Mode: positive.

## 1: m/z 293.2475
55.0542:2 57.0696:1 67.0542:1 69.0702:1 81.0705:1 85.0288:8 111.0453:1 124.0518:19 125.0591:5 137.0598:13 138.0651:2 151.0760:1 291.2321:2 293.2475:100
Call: Ion formula probably C19H33O2+. Class: Pyrans. (p = 0.83). Observed at 656 s.
Annotated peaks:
- 55.0542 C4H7+
- 57.0696 C4H9+
- 67.0542 C5H7+
- 69.0702 C5H9+
- 81.0705 C6H9+
- 85.0288 C4H5O2+
- 124.0518 C7H8O2+•
- 125.0591 C7H9O2+ (C12H24 lost)
- 137.0598 C8H9O2+ (C11H24 lost)
- 151.0760 C9H11O2+ (C10H22 lost)
- 293.2475 C19H33O2+ (precursor)

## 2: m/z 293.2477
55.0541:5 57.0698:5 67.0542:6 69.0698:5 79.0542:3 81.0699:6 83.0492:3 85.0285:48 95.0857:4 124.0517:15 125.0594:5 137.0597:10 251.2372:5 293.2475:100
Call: Ion formula probably C19H33O2+. (p = 0.83). Observed at 658 s.
Annotated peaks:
- 55.0541 C4H7+
- 57.0698 C4H9+
- 67.0542 C5H7+
- 69.0698 C5H9+
- 79.0542 C6H7+
- 81.0699 C6H9+
- 83.0492 C5H7O+
- 85.0285 C4H5O2+
- 95.0857 C7H11+ (C12H22O2 lost)
- 124.0517 C7H8O2+•
- 125.0594 C7H9O2+ (C12H24 lost)
- 137.0597 C8H9O2+ (C11H24 lost)
- 251.2372 C17H31O+ (C2H2O lost)
- 293.2475 C19H33O2+ (precursor)

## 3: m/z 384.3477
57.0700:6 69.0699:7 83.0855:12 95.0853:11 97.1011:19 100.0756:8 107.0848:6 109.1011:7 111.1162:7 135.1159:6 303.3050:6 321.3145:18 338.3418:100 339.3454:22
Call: Ion C23H46NO3+, likely [M+H]+ of C23H45NO3; structure open. (p = 0.99). Observed at 659 s.
Annotated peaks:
- 57.0700 C4H9+
- 69.0699 C5H9+
- 83.0855 C6H11+
- 95.0853 C7H11+
- 97.1011 C7H13+
- 100.0756 C5H10NO+
- 107.0848 C8H11+
- 109.1011 C8H13+
- 111.1162 C8H15+
- 135.1159 C10H15+
- 303.3050 C22H39+ (CH7NO3 lost)
- 321.3145 C22H41O+ (CH5NO2 lost)
- 338.3418 C22H44NO+ (CH2O2 lost)

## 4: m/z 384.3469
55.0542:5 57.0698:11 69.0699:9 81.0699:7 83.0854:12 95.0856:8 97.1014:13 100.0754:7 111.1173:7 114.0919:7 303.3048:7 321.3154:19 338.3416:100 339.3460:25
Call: Ion C23H46NO3+, likely [M+H]+ of C23H45NO3; structure open. (p = 0.99). Observed at 660 s.
Annotated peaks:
- 55.0542 C4H7+
- 57.0698 C4H9+
- 69.0699 C5H9+
- 81.0699 C6H9+
- 83.0854 C6H11+
- 95.0856 C7H11+
- 97.1014 C7H13+
- 100.0754 C5H10NO+
- 111.1173 C8H15+
- 114.0919 C6H12NO+
- 303.3048 C22H39+ (CH7NO3 lost)
- 321.3154 C22H41O+ (CH5NO2 lost)
- 338.3416 C22H44NO+ (CH2O2 lost)

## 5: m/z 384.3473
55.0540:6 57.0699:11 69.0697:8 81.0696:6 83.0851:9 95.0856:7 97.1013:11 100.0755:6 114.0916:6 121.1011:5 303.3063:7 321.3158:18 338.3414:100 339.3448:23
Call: Ion C23H46NO3+, likely [M+H]+ of C23H45NO3; structure open. Class: Fatty Acyls. (p = 0.94). Observed at 661 s.
Annotated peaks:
- 55.0540 C4H7+
- 57.0699 C4H9+
- 69.0697 C5H9+
- 81.0696 C6H9+
- 83.0851 C6H11+
- 95.0856 C7H11+
- 97.1013 C7H13+
- 100.0755 C5H10NO+
- 114.0916 C6H12NO+
- 121.1011 C9H13+
- 303.3063 C22H39+ (CH7NO3 lost)
- 321.3158 C22H41O+ (CH5NO2 lost)
- 338.3414 C22H44NO+ (CH2O2 lost)

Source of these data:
Organism: Dictyotales
MS platform: UHPLC-ESI-MS qTof
Preparation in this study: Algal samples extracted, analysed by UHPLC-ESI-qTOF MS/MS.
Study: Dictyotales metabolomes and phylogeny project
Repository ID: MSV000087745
